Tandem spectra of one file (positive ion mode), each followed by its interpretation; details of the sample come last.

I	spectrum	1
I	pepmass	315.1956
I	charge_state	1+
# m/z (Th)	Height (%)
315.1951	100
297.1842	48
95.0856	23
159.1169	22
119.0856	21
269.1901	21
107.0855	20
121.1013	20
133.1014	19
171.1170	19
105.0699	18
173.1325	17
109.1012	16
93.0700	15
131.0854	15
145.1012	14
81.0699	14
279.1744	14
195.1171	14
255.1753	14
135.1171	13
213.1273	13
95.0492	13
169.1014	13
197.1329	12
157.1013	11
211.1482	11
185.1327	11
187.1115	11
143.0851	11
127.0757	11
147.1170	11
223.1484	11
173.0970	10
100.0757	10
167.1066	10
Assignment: The ion is C20H27O3+. (p = 1.00). RT 9.8 min.
Annotated peaks: 81.0699 C6H9+ | 93.0700 C7H9+ | 95.0492 C6H7O+ | 95.0856 C7H11+ | 105.0699 C8H9+ | 107.0855 C8H11+ | 109.1012 C8H13+ | 119.0856 C9H11+ | 127.0757 C7H11O2+ | 131.0854 C10H11+ | 135.1171 C10H15+ | 143.0851 C11H11+ | 147.1170 C11H15+ | 157.1013 C12H13+ | 159.1169 C12H15+ | 167.1066 C10H15O2+ | 169.1014 C13H13+ | 171.1170 C13H15+ | 173.0970 C12H13O+ | 173.1325 C13H17+ | 185.1327 C14H17+ | 187.1115 C13H15O+ | 195.1171 C15H15+ | 197.1329 C15H17+ | 211.1482 C16H19+ | 213.1273 C15H17O+ | 223.1484 C17H19+ (C3H8O3 lost) | 255.1753 C18H23O+ (C2H4O2 lost) | 269.1901 C19H25O+ (CH2O2 lost) | 279.1744 C20H23O+ (2 H2O lost) | 297.1842 C20H25O2+ (H2O lost) | 315.1951 C20H27O3+ (precursor)

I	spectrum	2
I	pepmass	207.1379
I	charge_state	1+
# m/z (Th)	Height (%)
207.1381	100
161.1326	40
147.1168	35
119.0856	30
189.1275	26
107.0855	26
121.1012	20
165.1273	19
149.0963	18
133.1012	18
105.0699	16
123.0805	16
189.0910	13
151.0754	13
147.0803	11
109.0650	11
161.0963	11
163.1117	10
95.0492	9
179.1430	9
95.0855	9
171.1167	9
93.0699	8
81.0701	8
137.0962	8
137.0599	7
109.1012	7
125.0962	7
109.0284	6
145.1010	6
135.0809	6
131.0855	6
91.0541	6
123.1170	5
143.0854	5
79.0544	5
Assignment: The ion is C13H19O2+. (p = 1.00). RT 9.5 min.
Annotated peaks: 79.0544 C6H7+ | 81.0701 C6H9+ | 91.0541 C7H7+ | 93.0699 C7H9+ | 95.0492 C6H7O+ | 95.0855 C7H11+ | 105.0699 C8H9+ | 107.0855 C8H11+ | 109.0284 C6H5O2+ (C7H14 lost) | 109.0650 C7H9O+ (C6H10O lost) | 109.1012 C8H13+ (C5H6O2 lost) | 119.0856 C9H11+ (C4H8O2 lost) | 123.0805 C8H11O+ (C5H8O lost) | 123.1170 C9H15+ (C4H4O2 lost) | 125.0962 C8H13O+ (C5H6O lost) | 131.0855 C10H11+ (C3H8O2 lost) | 135.0809 C9H11O+ (C4H8O lost) | 137.0599 C8H9O2+ (C5H10 lost) | 137.0962 C9H13O+ (C4H6O lost) | 143.0854 C11H11+ (C2H8O2 lost) | 147.0803 C10H11O+ (C3H8O lost) | 147.1168 C11H15+ (C2H4O2 lost) | 149.0963 C10H13O+ (C3H6O lost) | 151.0754 C9H11O2+ (C4H8 lost) | 161.0963 C11H13O+ (C2H6O lost) | 161.1326 C12H17+ (CH2O2 lost) | 163.1117 C11H15O+ (C2H4O lost) | 165.1273 C11H17O+ (C2H2O lost) | 171.1167 C13H15+ (2 H2O lost) | 179.1430 C12H19O+ (CO lost) | 189.1275 C13H17O+ (H2O lost) | 207.1381 C13H19O2+ (precursor)

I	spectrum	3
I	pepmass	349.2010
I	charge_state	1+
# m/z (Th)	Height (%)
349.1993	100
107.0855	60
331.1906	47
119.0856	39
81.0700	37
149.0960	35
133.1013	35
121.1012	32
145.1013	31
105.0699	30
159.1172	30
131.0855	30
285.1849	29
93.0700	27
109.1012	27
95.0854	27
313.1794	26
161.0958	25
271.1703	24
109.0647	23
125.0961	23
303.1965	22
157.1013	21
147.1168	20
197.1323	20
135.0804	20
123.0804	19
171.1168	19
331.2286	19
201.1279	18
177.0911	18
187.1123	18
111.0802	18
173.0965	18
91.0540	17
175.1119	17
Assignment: Best ion formula, uncertain: C20H29O5+. (p = 0.64). RT 9.5 min.
Annotated peaks: 81.0700 C6H9+ | 91.0540 C7H7+ | 93.0700 C7H9+ | 95.0854 C7H11+ | 105.0699 C8H9+ | 107.0855 C8H11+ | 109.0647 C7H9O+ | 109.1012 C8H13+ | 111.0802 C7H11O+ | 119.0856 C9H11+ | 123.0804 C8H11O+ | 125.0961 C8H13O+ | 131.0855 C10H11+ | 135.0804 C9H11O+ | 147.1168 C11H15+ | 149.0960 C10H13O+ | 157.1013 C12H13+ | 159.1172 C12H15+ | 161.0958 C11H13O+ | 171.1168 C13H15+ | 173.0965 C12H13O+ | 175.1119 C12H15O+ | 177.0911 C11H13O2+ | 187.1123 C13H15O+ | 197.1323 C15H17+ | 201.1279 C14H17O+ | 271.1703 C18H23O2+ (C2H6O3 lost) | 285.1849 C19H25O2+ (CH2O2 + H2O lost) | 303.1965 C19H27O3+ (CH2O2 lost) | 313.1794 C20H25O3+ (2 H2O lost) | 331.1906 C20H27O4+ (H2O lost) | 349.1993 C20H29O5+ (precursor)

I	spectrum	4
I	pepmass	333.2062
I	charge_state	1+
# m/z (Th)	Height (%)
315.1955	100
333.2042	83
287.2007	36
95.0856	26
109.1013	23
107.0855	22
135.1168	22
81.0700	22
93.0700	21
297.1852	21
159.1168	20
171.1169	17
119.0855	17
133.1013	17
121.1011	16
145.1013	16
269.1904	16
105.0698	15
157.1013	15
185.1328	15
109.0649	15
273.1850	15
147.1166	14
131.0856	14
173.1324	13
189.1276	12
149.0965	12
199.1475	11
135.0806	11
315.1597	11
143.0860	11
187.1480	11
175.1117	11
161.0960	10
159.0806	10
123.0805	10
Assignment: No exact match. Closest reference: 12,15-dihydroxy-7-methyl-8-oxabicyclo[11.3.0]hexadeca-2,10-dien-9-one, CC1CCCC=CC2CC(O)CC2C(O)C=CC(=O)O1 ([M+H-H2O]+ 263.1642), shifted by +70.0419 (+C4H6O). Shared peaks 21, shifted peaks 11. That gives C20H29O4+. Treat the relationship as a lead only. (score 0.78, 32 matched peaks). RT 9.7 min.
Annotated peaks: 81.0700 C6H9+ | 93.0700 C7H9+ | 95.0856 C7H11+ | 105.0698 C8H9+ | 107.0855 C8H11+ | 109.1013 C8H13+ | 119.0855 C9H11+ | 131.0856 C10H11+ | 135.1168 C10H15+ | 143.0860 C11H11+ | 147.1166 C11H15+ | 149.0965 C10H13O+ | 157.1013 C12H13+ | 159.1168 C12H15+ | 161.0960 C11H13O+ | 171.1169 C13H15+ | 173.1324 C13H17+ | 175.1117 C12H15O+ | 185.1328 C14H17+ | 189.1276 C13H17O+ | 199.1475 C15H19+ | 269.1904 C19H25O+ (CH2O2 + H2O lost) | 273.1850 C18H25O2+ (C2H4O2 lost) | 287.2007 C19H27O2+ (CH2O2 lost) | 297.1852 C20H25O2+ (2 H2O lost) | 315.1955 C20H27O3+ (H2O lost) | 333.2042 C20H29O4+ (precursor)

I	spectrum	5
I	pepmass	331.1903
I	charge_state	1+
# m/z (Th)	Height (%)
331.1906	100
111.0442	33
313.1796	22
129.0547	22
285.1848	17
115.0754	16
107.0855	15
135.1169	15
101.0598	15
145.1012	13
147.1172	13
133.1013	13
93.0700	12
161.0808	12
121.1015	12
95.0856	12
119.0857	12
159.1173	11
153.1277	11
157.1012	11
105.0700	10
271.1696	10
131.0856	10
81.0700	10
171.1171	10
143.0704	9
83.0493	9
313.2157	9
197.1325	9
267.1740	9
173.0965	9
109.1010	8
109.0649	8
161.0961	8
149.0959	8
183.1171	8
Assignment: The ion is C20H27O4+. (p = 1.00). RT 9.7 min.
Annotated peaks: 81.0700 C6H9+ | 83.0493 C5H7O+ | 93.0700 C7H9+ | 95.0856 C7H11+ | 101.0598 C5H9O2+ | 105.0700 C8H9+ | 107.0855 C8H11+ | 109.0649 C7H9O+ | 109.1010 C8H13+ | 111.0442 C6H7O2+ | 115.0754 C6H11O2+ | 119.0857 C9H11+ | 129.0547 C6H9O3+ | 131.0856 C10H11+ | 135.1169 C10H15+ | 143.0704 C7H11O3+ | 147.1172 C11H15+ | 149.0959 C10H13O+ | 153.1277 C10H17O+ | 157.1012 C12H13+ | 159.1173 C12H15+ | 161.0808 C7H13O4+ | 161.0961 C11H13O+ | 171.1171 C13H15+ | 173.0965 C12H13O+ | 183.1171 C14H15+ | 197.1325 C15H17+ | 267.1740 C19H23O+ (CH2O2 + H2O lost) | 271.1696 C18H23O2+ (C2H4O2 lost) | 285.1848 C19H25O2+ (CH2O2 lost) | 313.1796 C20H25O3+ (H2O lost) | 331.1906 C20H27O4+ (precursor)

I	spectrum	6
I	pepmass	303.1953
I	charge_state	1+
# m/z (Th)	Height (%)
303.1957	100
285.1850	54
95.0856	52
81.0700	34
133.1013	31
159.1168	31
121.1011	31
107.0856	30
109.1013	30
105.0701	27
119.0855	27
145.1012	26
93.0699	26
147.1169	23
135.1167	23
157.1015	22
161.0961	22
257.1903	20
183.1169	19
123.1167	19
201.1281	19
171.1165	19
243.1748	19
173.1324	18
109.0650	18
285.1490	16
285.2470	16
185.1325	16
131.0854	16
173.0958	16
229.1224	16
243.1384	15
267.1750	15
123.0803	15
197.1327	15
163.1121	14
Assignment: Level 3: related to the [M+H-H2O]+ ion of 7-hydroxy-10-(hydroxymethyl)-4,8,11,15-tetramethylbicyclo[11.2.0]pentadeca-4,8,14-trien-6-one, CC1=CC(=O)C(O)C(C)=CC(CO)C(C)CC2C=C(C)C2CC1, with +O -CH2 (+1.9793 Da). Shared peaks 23, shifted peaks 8. That gives C19H27O3+. Treat the relationship as a lead only. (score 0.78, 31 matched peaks). RT 9.6 min.
Annotated peaks: 81.0700 C6H9+ | 93.0699 C7H9+ | 95.0856 C7H11+ | 105.0701 C8H9+ | 107.0856 C8H11+ | 109.0650 C7H9O+ | 109.1013 C8H13+ | 119.0855 C9H11+ | 123.0803 C8H11O+ | 123.1167 C9H15+ | 131.0854 C10H11+ | 135.1167 C10H15+ | 147.1169 C11H15+ | 157.1015 C12H13+ | 159.1168 C12H15+ | 161.0961 C11H13O+ | 163.1121 C11H15O+ | 171.1165 C13H15+ | 173.0958 C12H13O+ | 173.1324 C13H17+ | 185.1325 C14H17+ | 201.1281 C14H17O+ | 229.1224 C15H17O2+ (C4H10O lost) | 243.1384 C16H19O2+ (C3H8O lost) | 257.1903 C18H25O+ (CH2O2 lost) | 267.1750 C19H23O+ (2 H2O lost) | 285.1850 C19H25O2+ (H2O lost) | 303.1957 C19H27O3+ (precursor)

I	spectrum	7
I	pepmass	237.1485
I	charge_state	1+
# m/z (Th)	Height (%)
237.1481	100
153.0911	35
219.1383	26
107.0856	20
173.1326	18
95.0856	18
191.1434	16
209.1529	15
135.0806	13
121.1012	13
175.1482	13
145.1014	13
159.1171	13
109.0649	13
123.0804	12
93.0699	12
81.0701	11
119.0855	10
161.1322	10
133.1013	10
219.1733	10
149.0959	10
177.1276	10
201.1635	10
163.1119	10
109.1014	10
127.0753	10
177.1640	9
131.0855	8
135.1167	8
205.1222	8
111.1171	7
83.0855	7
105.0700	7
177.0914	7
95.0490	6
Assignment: The ion is C14H21O3+. (p = 1.00). RT 10.0 min.
Annotated peaks: 81.0701 C6H9+ | 83.0855 C6H11+ | 93.0699 C7H9+ | 95.0490 C6H7O+ | 95.0856 C7H11+ | 105.0700 C8H9+ | 107.0856 C8H11+ | 109.0649 C7H9O+ | 109.1014 C8H13+ | 111.1171 C8H15+ | 119.0855 C9H11+ | 123.0804 C8H11O+ | 127.0753 C7H11O2+ | 131.0855 C10H11+ | 135.0806 C9H11O+ | 135.1167 C10H15+ | 149.0959 C10H13O+ (C4H8O2 lost) | 153.0911 C9H13O2+ (C5H8O lost) | 159.1171 C12H15+ (C2H6O3 lost) | 161.1322 C12H17+ (C2H4O3 lost) | 163.1119 C11H15O+ (C3H6O2 lost) | 173.1326 C13H17+ (CH2O2 + H2O lost) | 175.1482 C13H19+ (CH2O3 lost) | 177.0914 C11H13O2+ (C3H8O lost) | 177.1276 C12H17O+ (C2H4O2 lost) | 191.1434 C13H19O+ (CH2O2 lost) | 205.1222 C13H17O2+ (CH4O lost) | 209.1529 C13H21O2+ (CO lost) | 219.1383 C14H19O2+ (H2O lost) | 237.1481 C14H21O3+ (precursor)

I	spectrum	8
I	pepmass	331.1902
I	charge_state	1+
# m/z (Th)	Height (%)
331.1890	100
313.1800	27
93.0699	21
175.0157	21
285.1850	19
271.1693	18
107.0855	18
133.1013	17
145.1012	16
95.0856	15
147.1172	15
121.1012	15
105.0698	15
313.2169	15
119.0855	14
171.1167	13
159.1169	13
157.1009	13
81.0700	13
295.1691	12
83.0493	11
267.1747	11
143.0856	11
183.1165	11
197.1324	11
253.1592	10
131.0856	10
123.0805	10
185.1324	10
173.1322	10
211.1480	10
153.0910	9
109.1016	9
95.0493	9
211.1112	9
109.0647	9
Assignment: The ion is C20H27O4+. (p = 1.00). RT 9.6 min.
Annotated peaks: 81.0700 C6H9+ | 83.0493 C5H7O+ | 93.0699 C7H9+ | 95.0493 C6H7O+ | 95.0856 C7H11+ | 105.0698 C8H9+ | 107.0855 C8H11+ | 109.0647 C7H9O+ | 109.1016 C8H13+ | 119.0855 C9H11+ | 123.0805 C8H11O+ | 131.0856 C10H11+ | 143.0856 C11H11+ | 147.1172 C11H15+ | 153.0910 C9H13O2+ | 157.1009 C12H13+ | 159.1169 C12H15+ | 171.1167 C13H15+ | 173.1322 C13H17+ | 183.1165 C14H15+ | 185.1324 C14H17+ | 197.1324 C15H17+ | 211.1112 C15H15O+ | 211.1480 C16H19+ | 253.1592 C18H21O+ (C2H6O3 lost) | 267.1747 C19H23O+ (CH2O2 + H2O lost) | 271.1693 C18H23O2+ (C2H4O2 lost) | 285.1850 C19H25O2+ (CH2O2 lost) | 295.1691 C20H23O2+ (2 H2O lost) | 313.1800 C20H25O3+ (H2O lost) | 331.1890 C20H27O4+ (precursor)

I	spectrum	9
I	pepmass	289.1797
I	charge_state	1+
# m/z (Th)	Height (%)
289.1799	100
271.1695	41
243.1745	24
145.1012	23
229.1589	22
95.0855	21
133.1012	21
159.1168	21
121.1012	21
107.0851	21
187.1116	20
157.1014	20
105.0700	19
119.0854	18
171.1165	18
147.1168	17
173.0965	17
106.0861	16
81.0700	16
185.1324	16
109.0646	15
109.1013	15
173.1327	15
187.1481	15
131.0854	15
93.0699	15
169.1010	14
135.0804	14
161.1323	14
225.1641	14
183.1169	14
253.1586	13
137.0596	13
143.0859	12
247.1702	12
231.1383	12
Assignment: The ion is C18H25O3+. (p = 0.99). RT 9.7 min.
Annotated peaks: 81.0700 C6H9+ | 93.0699 C7H9+ | 95.0855 C7H11+ | 105.0700 C8H9+ | 107.0851 C8H11+ | 109.0646 C7H9O+ | 109.1013 C8H13+ | 119.0854 C9H11+ | 131.0854 C10H11+ | 135.0804 C9H11O+ | 137.0596 C8H9O2+ | 143.0859 C11H11+ | 147.1168 C11H15+ | 157.1014 C12H13+ | 159.1168 C12H15+ | 161.1323 C12H17+ | 169.1010 C13H13+ | 171.1165 C13H15+ | 173.0965 C12H13O+ | 173.1327 C13H17+ | 183.1169 C14H15+ | 185.1324 C14H17+ | 187.1116 C13H15O+ | 187.1481 C14H19+ | 225.1641 C17H21+ (CH2O2 + H2O lost) | 229.1589 C16H21O+ (C2H4O2 lost) | 231.1383 C15H19O2+ (C3H6O lost) | 243.1745 C17H23O+ (CH2O2 lost) | 247.1702 C16H23O2+ (C2H2O lost) | 253.1586 C18H21O+ (2 H2O lost) | 271.1695 C18H23O2+ (H2O lost) | 289.1799 C18H25O3+ (precursor)

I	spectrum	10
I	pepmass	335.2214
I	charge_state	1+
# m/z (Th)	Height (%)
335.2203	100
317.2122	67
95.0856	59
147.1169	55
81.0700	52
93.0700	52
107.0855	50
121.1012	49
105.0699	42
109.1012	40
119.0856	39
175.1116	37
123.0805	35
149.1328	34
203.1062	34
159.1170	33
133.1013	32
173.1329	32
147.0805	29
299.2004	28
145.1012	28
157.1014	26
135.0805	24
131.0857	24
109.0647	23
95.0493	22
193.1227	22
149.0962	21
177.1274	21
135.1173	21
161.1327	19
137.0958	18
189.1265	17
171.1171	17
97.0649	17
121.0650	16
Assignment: The ion is C20H31O4+. (p = 1.00). RT 10.2 min.
Annotated peaks: 81.0700 C6H9+ | 93.0700 C7H9+ | 95.0493 C6H7O+ | 95.0856 C7H11+ | 97.0649 C6H9O+ | 105.0699 C8H9+ | 107.0855 C8H11+ | 109.0647 C7H9O+ | 109.1012 C8H13+ | 119.0856 C9H11+ | 121.0650 C8H9O+ | 123.0805 C8H11O+ | 131.0857 C10H11+ | 135.0805 C9H11O+ | 135.1173 C10H15+ | 137.0958 C9H13O+ | 147.0805 C10H11O+ | 147.1169 C11H15+ | 149.0962 C10H13O+ | 149.1328 C11H17+ | 157.1014 C12H13+ | 159.1170 C12H15+ | 161.1327 C12H17+ | 171.1171 C13H15+ | 173.1329 C13H17+ | 175.1116 C12H15O+ | 177.1274 C12H17O+ | 189.1265 C13H17O+ | 193.1227 C12H17O2+ | 203.1062 C13H15O2+ | 299.2004 C20H27O2+ (2 H2O lost) | 317.2122 C20H29O3+ (H2O lost) | 335.2203 C20H31O4+ (precursor)

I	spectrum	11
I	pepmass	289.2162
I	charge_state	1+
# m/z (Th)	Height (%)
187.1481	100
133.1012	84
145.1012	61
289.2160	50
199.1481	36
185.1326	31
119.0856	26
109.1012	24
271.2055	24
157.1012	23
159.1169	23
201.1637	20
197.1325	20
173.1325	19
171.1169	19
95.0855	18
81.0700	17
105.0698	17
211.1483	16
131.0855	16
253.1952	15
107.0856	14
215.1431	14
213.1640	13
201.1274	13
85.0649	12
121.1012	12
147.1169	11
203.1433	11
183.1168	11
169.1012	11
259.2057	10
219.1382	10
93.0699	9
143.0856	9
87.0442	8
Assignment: The ion is C19H29O2+. (p = 1.00). RT 10.3 min.
Annotated peaks: 81.0700 C6H9+ | 85.0649 C5H9O+ | 87.0442 C4H7O2+ | 93.0699 C7H9+ | 95.0855 C7H11+ | 105.0698 C8H9+ | 107.0856 C8H11+ | 109.1012 C8H13+ | 119.0856 C9H11+ | 131.0855 C10H11+ | 143.0856 C11H11+ | 147.1169 C11H15+ | 157.1012 C12H13+ | 159.1169 C12H15+ | 171.1169 C13H15+ | 173.1325 C13H17+ | 185.1326 C14H17+ | 187.1481 C14H19+ | 199.1481 C15H19+ (C4H10O2 lost) | 201.1274 C14H17O+ (C5H12O lost) | 201.1637 C15H21+ (C4H8O2 lost) | 203.1433 C14H19O+ (C5H10O lost) | 211.1483 C16H19+ (C3H10O2 lost) | 213.1640 C16H21+ (C3H8O2 lost) | 215.1431 C15H19O+ (C4H10O lost) | 219.1382 C14H19O2+ (C5H10 lost) | 253.1952 C19H25+ (2 H2O lost) | 259.2057 C18H27O+ (CH2O lost) | 271.2055 C19H27O+ (H2O lost) | 289.2160 C19H29O2+ (precursor)

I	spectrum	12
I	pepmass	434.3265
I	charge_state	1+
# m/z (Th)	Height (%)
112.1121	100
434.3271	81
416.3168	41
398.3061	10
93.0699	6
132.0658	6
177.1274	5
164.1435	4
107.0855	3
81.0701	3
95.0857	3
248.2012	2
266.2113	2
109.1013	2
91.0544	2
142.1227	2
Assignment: The ion is C26H44NO4+. Likely class: Steroids and steroid derivatives. (p = 1.00). RT 10.0 min.
Annotated peaks: 93.0699 C7H9+ | 112.1121 C7H14N+ | 132.0658 C5H10NO3+ | 164.1435 C11H18N+ | 177.1274 C12H17O+ | 398.3061 C26H40NO2+ (2 H2O lost) | 416.3168 C26H42NO3+ (H2O lost) | 434.3271 C26H44NO4+ (precursor)

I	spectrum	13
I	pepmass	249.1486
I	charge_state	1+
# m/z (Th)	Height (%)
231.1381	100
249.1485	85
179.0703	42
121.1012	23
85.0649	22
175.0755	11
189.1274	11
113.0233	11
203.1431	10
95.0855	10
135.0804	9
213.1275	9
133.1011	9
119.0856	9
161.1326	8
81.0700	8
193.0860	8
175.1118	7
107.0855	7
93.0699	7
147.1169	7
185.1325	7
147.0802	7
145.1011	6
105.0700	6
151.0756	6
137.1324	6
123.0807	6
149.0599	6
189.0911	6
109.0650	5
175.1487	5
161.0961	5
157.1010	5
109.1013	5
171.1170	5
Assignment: C15H21O3+; most likely C15H20O3 as [M+H]+. No structure assigned. (p = 0.76). RT 9.8 min.
Annotated peaks: 81.0700 C6H9+ | 85.0649 C5H9O+ | 93.0699 C7H9+ | 95.0855 C7H11+ | 105.0700 C8H9+ | 107.0855 C8H11+ | 109.0650 C7H9O+ | 109.1013 C8H13+ | 113.0233 C5H5O3+ | 119.0856 C9H11+ | 123.0807 C8H11O+ | 135.0804 C9H11O+ | 137.1324 C10H17+ | 147.0802 C10H11O+ | 147.1169 C11H15+ | 149.0599 C9H9O2+ | 151.0756 C9H11O2+ (C6H10O lost) | 157.1010 C12H13+ (C3H8O3 lost) | 161.0961 C11H13O+ (C4H8O2 lost) | 161.1326 C12H17+ (C3H4O3 lost) | 171.1170 C13H15+ (C2H6O3 lost) | 175.0755 C11H11O2+ (C4H10O lost) | 175.1118 C12H15O+ (C3H6O2 lost) | 175.1487 C13H19+ (C2H2O3 lost) | 179.0703 C10H11O3+ (C5H10 lost) | 185.1325 C14H17+ (CH2O2 + H2O lost) | 189.0911 C12H13O2+ (C3H8O lost) | 189.1274 C13H17O+ (C2H4O2 lost) | 193.0860 C11H13O3+ (C4H8 lost) | 203.1431 C14H19O+ (CH2O2 lost) | 213.1275 C15H17O+ (2 H2O lost) | 231.1381 C15H19O2+ (H2O lost) | 249.1485 C15H21O3+ (precursor)

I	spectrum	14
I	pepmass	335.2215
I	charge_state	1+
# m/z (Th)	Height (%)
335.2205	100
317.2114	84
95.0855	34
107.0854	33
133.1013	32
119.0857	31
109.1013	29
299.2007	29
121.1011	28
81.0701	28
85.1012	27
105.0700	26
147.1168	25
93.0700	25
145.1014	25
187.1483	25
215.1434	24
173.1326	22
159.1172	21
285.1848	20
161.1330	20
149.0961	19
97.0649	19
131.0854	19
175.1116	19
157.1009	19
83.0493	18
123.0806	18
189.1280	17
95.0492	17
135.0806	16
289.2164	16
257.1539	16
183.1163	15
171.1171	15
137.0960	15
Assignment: The ion is C20H31O4+. (p = 1.00). RT 9.9 min.
Annotated peaks: 81.0701 C6H9+ | 83.0493 C5H7O+ | 85.1012 C6H13+ | 93.0700 C7H9+ | 95.0492 C6H7O+ | 95.0855 C7H11+ | 97.0649 C6H9O+ | 105.0700 C8H9+ | 107.0854 C8H11+ | 109.1013 C8H13+ | 119.0857 C9H11+ | 123.0806 C8H11O+ | 131.0854 C10H11+ | 135.0806 C9H11O+ | 137.0960 C9H13O+ | 147.1168 C11H15+ | 149.0961 C10H13O+ | 157.1009 C12H13+ | 159.1172 C12H15+ | 161.1330 C12H17+ | 171.1171 C13H15+ | 173.1326 C13H17+ | 175.1116 C12H15O+ | 183.1163 C14H15+ | 187.1483 C14H19+ | 189.1280 C13H17O+ | 215.1434 C15H19O+ | 257.1539 C17H21O2+ (C3H10O2 lost) | 285.1848 C19H25O2+ (CH6O2 lost) | 289.2164 C19H29O2+ (CH2O2 lost) | 299.2007 C20H27O2+ (2 H2O lost) | 317.2114 C20H29O3+ (H2O lost) | 335.2205 C20H31O4+ (precursor)

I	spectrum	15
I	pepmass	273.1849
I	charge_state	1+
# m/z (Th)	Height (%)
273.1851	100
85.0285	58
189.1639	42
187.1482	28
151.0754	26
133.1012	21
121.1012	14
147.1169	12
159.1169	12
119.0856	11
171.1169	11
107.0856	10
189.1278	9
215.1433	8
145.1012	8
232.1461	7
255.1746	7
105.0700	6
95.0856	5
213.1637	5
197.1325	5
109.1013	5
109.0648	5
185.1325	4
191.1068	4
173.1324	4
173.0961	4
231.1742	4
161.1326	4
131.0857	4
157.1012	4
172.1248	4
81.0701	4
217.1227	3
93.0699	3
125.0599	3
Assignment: The ion is C18H25O2+. (p = 0.99). RT 10.1 min.
Annotated peaks: 81.0701 C6H9+ | 85.0285 C4H5O2+ | 93.0699 C7H9+ | 95.0856 C7H11+ | 105.0700 C8H9+ | 107.0856 C8H11+ | 109.0648 C7H9O+ | 109.1013 C8H13+ | 119.0856 C9H11+ | 125.0599 C7H9O2+ | 131.0857 C10H11+ | 147.1169 C11H15+ | 151.0754 C9H11O2+ | 157.1012 C12H13+ | 159.1169 C12H15+ | 161.1326 C12H17+ | 171.1169 C13H15+ | 173.0961 C12H13O+ | 173.1324 C13H17+ | 185.1325 C14H17+ (C4H8O2 lost) | 187.1482 C14H19+ (C4H6O2 lost) | 189.1278 C13H17O+ (C5H8O lost) | 189.1639 C14H21+ (C4H4O2 lost) | 191.1068 C12H15O2+ (C6H10 lost) | 197.1325 C15H17+ (C3H8O2 lost) | 213.1637 C16H21+ (C2H4O2 lost) | 215.1433 C15H19O+ (C3H6O lost) | 217.1227 C14H17O2+ (C4H8 lost) | 231.1742 C16H23O+ (C2H2O lost) | 232.1461 C15H20O2+• | 255.1746 C18H23O+ (H2O lost) | 273.1851 C18H25O2+ (precursor)

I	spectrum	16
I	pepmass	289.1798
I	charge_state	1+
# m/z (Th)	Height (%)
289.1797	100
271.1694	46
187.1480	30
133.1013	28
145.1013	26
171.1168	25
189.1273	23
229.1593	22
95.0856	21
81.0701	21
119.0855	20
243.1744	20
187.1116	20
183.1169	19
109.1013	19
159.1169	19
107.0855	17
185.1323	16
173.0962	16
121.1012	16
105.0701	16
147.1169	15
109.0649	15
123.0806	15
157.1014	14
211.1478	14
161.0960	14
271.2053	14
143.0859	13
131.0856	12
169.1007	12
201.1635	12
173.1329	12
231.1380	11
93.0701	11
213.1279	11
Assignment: The ion is C18H25O3+. (p = 0.98). RT 9.8 min.
Annotated peaks: 81.0701 C6H9+ | 93.0701 C7H9+ | 95.0856 C7H11+ | 105.0701 C8H9+ | 107.0855 C8H11+ | 109.0649 C7H9O+ | 109.1013 C8H13+ | 119.0855 C9H11+ | 123.0806 C8H11O+ | 131.0856 C10H11+ | 143.0859 C11H11+ | 147.1169 C11H15+ | 157.1014 C12H13+ | 159.1169 C12H15+ | 161.0960 C11H13O+ | 169.1007 C13H13+ | 171.1168 C13H15+ | 173.0962 C12H13O+ | 173.1329 C13H17+ | 183.1169 C14H15+ | 185.1323 C14H17+ | 187.1116 C13H15O+ | 187.1480 C14H19+ | 189.1273 C13H17O+ | 201.1635 C15H21+ (C3H4O3 lost) | 211.1478 C16H19+ (C2H6O3 lost) | 213.1279 C15H17O+ (C3H8O2 lost) | 229.1593 C16H21O+ (C2H4O2 lost) | 231.1380 C15H19O2+ (C3H6O lost) | 243.1744 C17H23O+ (CH2O2 lost) | 271.1694 C18H23O2+ (H2O lost) | 289.1797 C18H25O3+ (precursor)

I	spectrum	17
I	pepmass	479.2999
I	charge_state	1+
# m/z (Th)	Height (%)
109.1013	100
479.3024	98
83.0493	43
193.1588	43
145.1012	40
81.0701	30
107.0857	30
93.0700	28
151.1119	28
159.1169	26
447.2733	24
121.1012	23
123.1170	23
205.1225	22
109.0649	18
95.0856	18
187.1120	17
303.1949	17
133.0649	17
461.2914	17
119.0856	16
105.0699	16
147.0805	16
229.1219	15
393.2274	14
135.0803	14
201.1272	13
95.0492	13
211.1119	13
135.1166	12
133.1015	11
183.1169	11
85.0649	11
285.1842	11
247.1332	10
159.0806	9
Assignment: The ion is C27H43O7+. (p = 1.00). RT 10.3 min.
Annotated peaks: 81.0701 C6H9+ | 83.0493 C5H7O+ | 85.0649 C5H9O+ | 93.0700 C7H9+ | 95.0492 C6H7O+ | 95.0856 C7H11+ | 105.0699 C8H9+ | 107.0857 C8H11+ | 109.0649 C7H9O+ | 109.1013 C8H13+ | 119.0856 C9H11+ | 123.1170 C9H15+ | 133.0649 C9H9O+ | 135.0803 C9H11O+ | 135.1166 C10H15+ | 147.0805 C10H11O+ | 151.1119 C10H15O+ | 159.0806 C11H11O+ | 159.1169 C12H15+ | 183.1169 C14H15+ | 187.1120 C13H15O+ | 193.1588 C13H21O+ | 201.1272 C14H17O+ | 205.1225 C13H17O2+ | 211.1119 C15H15O+ | 229.1219 C15H17O2+ | 247.1332 C15H19O3+ | 285.1842 C19H25O2+ | 303.1949 C19H27O3+ | 393.2274 C22H33O6+ (C5H10O lost) | 447.2733 C26H39O6+ (CH4O lost) | 479.3024 C27H43O7+ (precursor)

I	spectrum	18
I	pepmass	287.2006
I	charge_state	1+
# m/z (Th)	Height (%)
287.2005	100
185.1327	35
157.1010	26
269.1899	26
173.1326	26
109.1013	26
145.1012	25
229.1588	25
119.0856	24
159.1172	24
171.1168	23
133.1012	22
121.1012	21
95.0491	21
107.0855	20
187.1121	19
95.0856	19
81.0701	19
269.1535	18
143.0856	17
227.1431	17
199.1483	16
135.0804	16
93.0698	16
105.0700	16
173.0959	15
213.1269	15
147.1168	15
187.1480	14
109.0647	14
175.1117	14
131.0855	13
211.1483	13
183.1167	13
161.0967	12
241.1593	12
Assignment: The ion is C19H27O2+. (p = 0.99). RT 10.0 min.
Annotated peaks: 81.0701 C6H9+ | 93.0698 C7H9+ | 95.0491 C6H7O+ | 95.0856 C7H11+ | 105.0700 C8H9+ | 107.0855 C8H11+ | 109.0647 C7H9O+ | 109.1013 C8H13+ | 119.0856 C9H11+ | 131.0855 C10H11+ | 135.0804 C9H11O+ | 143.0856 C11H11+ | 147.1168 C11H15+ | 157.1010 C12H13+ | 159.1172 C12H15+ | 161.0967 C11H13O+ | 171.1168 C13H15+ | 173.0959 C12H13O+ | 173.1326 C13H17+ | 175.1117 C12H15O+ | 183.1167 C14H15+ | 185.1327 C14H17+ | 187.1121 C13H15O+ | 187.1480 C14H19+ | 199.1483 C15H19+ (C4H8O2 lost) | 211.1483 C16H19+ (C3H8O2 lost) | 213.1269 C15H17O+ (C4H10O lost) | 227.1431 C16H19O+ (C3H8O lost) | 229.1588 C16H21O+ (C3H6O lost) | 241.1593 C17H21O+ (C2H6O lost) | 269.1899 C19H25O+ (H2O lost) | 287.2005 C19H27O2+ (precursor)

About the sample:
Source given for the study: environmental samples
Mass spectrometer: Q Exactive
Study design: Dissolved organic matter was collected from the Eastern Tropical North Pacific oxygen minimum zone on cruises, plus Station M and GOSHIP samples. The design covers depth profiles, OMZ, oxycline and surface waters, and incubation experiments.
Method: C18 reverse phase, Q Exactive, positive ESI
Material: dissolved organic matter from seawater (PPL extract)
Extract: solid phase extraction (PPL), methanol
Study: Lab ETNP 2017 and 2018
Keywords: DOM, marine metabolomes
MassIVE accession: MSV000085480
